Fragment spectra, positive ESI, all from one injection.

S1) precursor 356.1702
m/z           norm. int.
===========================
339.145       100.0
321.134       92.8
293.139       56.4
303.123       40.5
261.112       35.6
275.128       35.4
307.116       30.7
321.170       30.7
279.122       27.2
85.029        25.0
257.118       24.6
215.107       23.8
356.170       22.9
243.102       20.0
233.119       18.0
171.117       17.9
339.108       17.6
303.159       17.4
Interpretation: Likely formula C17H22O7 ([M+NH4]+, ion C17H26NO7+). Estimated probability 0.96. Retention time: 1.2 min.
Peak formulas, by exact mass: 356.170 precursor; 339.145 C17H23O7+ loss of NH3; 321.134 C17H21O6+ loss of H2O + NH3; 303.123 C17H19O5+ loss of 2 H2O + NH3; 293.139 C16H21O5+ loss of CH5NO2; 275.128 C16H19O4+ loss of CH7NO3; 261.112 C15H17O4+ loss of C2H9NO3; 257.118 C16H17O3+ loss of CH9NO4; 243.102 C15H15O3+; 233.119 C14H17O3+; 215.107 C14H15O2+; 171.117 C13H15+; 85.029 C4H5O2+

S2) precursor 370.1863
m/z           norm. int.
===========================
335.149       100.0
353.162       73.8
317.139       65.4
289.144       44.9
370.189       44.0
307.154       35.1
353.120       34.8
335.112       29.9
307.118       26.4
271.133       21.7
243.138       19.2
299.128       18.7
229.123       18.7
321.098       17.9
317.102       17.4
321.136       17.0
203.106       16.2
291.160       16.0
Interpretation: Likely formula C18H24O7 ([M+NH4]+, ion C18H28NO7+). Estimated probability 0.95. Retention time: 1.3 min.
Peak formulas, by exact mass: 370.189 precursor; 335.149 C18H23O6+ loss of H2O + NH3; 317.139 C18H21O5+ loss of 2 H2O + NH3; 307.154 C17H23O5+ loss of CH5NO2; 307.118 C16H19O6+ loss of C2H9NO; 299.128 C18H19O4+ loss of H9NO3; 291.160 C17H23O4+ loss of CH5NO3; 289.144 C17H21O4+ loss of CH7NO3; 271.133 C17H19O3+ loss of CH9NO4; 243.138 C16H19O2+; 229.123 C15H17O2+; 203.106 C13H15O2+

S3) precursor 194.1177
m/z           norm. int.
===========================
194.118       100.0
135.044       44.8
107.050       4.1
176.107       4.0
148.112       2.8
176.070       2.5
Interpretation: The ion is C11H16NO2+. Estimated probability 1.00. Retention time: 1.3 min.
Peak formulas, by exact mass: 194.118 precursor; 176.107 C11H14NO+ loss of H2O; 148.112 C10H14N+ loss of CH2O2; 135.044 C8H7O2+ loss of C3H9N; 107.050 C7H7O+ loss of C4H9NO

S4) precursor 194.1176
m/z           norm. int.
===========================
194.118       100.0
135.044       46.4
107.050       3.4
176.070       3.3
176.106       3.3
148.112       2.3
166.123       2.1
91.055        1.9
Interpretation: The ion is C11H16NO2+. Estimated probability 1.00. Retention time: 1.4 min.
Peak formulas, by exact mass: 194.118 precursor; 166.123 C10H16NO+ loss of CO; 148.112 C10H14N+ loss of CH2O2; 135.044 C8H7O2+ loss of C3H9N; 107.050 C7H7O+ loss of C4H9NO; 91.055 C7H7+

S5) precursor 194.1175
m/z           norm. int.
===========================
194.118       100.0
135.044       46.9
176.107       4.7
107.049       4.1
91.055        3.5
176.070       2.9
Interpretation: The ion is C11H16NO2+. Estimated probability 1.00. Retention time: 1.4 min.
Peak formulas, by exact mass: 194.118 precursor; 176.107 C11H14NO+ loss of H2O; 135.044 C8H7O2+ loss of C3H9N; 107.049 C7H7O+ loss of C4H9NO; 91.055 C7H7+

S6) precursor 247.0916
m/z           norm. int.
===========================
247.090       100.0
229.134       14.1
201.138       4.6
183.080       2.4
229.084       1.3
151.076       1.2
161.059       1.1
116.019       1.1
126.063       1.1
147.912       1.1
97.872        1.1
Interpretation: Unknown. Retention time: 1.6 min.

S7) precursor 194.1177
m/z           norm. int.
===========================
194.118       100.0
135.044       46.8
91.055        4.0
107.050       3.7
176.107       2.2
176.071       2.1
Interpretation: The ion is C11H16NO2+. Estimated probability 1.00. Retention time: 1.7 min.
Peak formulas, by exact mass: 194.118 precursor; 176.107 C11H14NO+ loss of H2O; 135.044 C8H7O2+ loss of C3H9N; 107.050 C7H7O+ loss of C4H9NO; 91.055 C7H7+

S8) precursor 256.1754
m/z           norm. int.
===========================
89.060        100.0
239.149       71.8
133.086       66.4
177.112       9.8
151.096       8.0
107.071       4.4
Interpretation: C10H22O6, seen as [M+NH4]+; assigned to pentaethylene glycol, OCCOCCOCCOCCOCCO. Likely class: Organooxygen compounds. Estimated probability 0.91. Retention time: 1.9 min.
Possible structures for C10H22O6 [M+NH4]+ (probability): 0.91 pentaethylene glycol, OCCOCCOCCOCCOCCO; 0.09 none of these
Peak formulas, by exact mass: 239.149 C10H23O6+ loss of NH3; 177.112 C8H17O4+ (piece *CCOCCOCCOCCO); 151.096 C6H15O4+ (piece *OCCOCCOCCO); 133.086 C6H13O3+ (piece *CCOCCOCCO); 107.071 C4H11O3+ (piece *OCCOCCO); 89.060 C4H9O2+ (piece *CCOCCO)

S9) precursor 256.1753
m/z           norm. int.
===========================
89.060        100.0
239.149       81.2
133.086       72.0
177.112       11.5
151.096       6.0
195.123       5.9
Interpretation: C10H22O6, seen as [M+NH4]+; assigned to pentaethylene glycol, OCCOCCOCCOCCOCCO. Likely class: Organooxygen compounds. Estimated probability 0.91. Retention time: 2.1 min.
Possible structures for C10H22O6 [M+NH4]+ (probability): 0.91 pentaethylene glycol, OCCOCCOCCOCCOCCO; 0.09 none of these
Peak formulas, by exact mass: 239.149 C10H23O6+ loss of NH3; 195.123 C8H19O5+ (piece *OCCOCCOCCOCCO); 177.112 C8H17O4+ (piece *CCOCCOCCOCCO); 151.096 C6H15O4+ (piece *OCCOCCOCCO); 133.086 C6H13O3+ (piece *CCOCCOCCO); 89.060 C4H9O2+ (piece *CCOCCO)

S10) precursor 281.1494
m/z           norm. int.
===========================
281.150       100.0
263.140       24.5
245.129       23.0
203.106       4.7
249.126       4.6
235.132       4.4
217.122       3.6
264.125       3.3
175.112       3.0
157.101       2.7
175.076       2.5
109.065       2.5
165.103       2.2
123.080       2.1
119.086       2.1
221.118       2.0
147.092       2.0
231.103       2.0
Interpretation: Best ion formula, uncertain: C14H21N2O4+. Estimated probability 0.88. Retention time: 2.1 min.
Peak formulas, by exact mass: 281.150 precursor; 263.140 C14H19N2O3+ loss of H2O; 245.129 C14H17N2O2+ loss of 2 H2O; 221.118 C13H17O3+ loss of CH4N2O; 175.112 C12H15O+; 175.076 C11H11O2+; 165.103 C9H13N2O+; 157.101 C12H13+; 147.092 C9H11N2+; 123.080 C8H11O+; 119.086 C9H11+; 109.065 C7H9O+

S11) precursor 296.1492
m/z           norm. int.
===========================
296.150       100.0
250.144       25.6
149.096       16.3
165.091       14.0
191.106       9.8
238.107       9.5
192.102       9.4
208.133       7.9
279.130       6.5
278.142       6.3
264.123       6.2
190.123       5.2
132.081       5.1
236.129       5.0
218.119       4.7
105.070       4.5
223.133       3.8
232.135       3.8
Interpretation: Likely formula C15H21NO5 ([M+H]+, ion C15H22NO5+). Estimated probability 0.86. Retention time: 2.2 min.
Peak formulas, by exact mass: 296.150 precursor; 264.123 C14H18NO4+ loss of CH4O; 250.144 C14H20NO3+ loss of CH2O2; 238.107 C12H16NO4+ loss of C3H6O; 236.129 C13H18NO3+ loss of C2H4O2; 223.133 C13H19O3+ loss of C2H3NO2; 208.133 C12H18NO2+ loss of C3H4O3; 192.102 C11H14NO2+; 191.106 C12H15O2+; 190.123 C12H16NO+; 165.091 C10H13O2+; 149.096 C10H13O+; 132.081 C9H10N+; 105.070 C8H9+

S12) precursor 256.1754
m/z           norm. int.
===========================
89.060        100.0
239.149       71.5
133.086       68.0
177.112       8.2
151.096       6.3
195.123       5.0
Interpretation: C10H22O6, seen as [M+NH4]+; assigned to pentaethylene glycol, OCCOCCOCCOCCOCCO. Likely class: Organooxygen compounds. Estimated probability 0.91. Retention time: 2.2 min.
Possible structures for C10H22O6 [M+NH4]+ (probability): 0.91 pentaethylene glycol, OCCOCCOCCOCCOCCO; 0.09 none of these
Peak formulas, by exact mass: 239.149 C10H23O6+ loss of NH3; 195.123 C8H19O5+ (piece *OCCOCCOCCOCCO); 177.112 C8H17O4+ (piece *CCOCCOCCOCCO); 151.096 C6H15O4+ (piece *OCCOCCOCCO); 133.086 C6H13O3+ (piece *CCOCCOCCO); 89.060 C4H9O2+ (piece *CCOCCO)

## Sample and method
Instrument: Q Exactive
Method: basic mobile phase
Run type: pooled QC
Project: 2D-DOM I
Keywords: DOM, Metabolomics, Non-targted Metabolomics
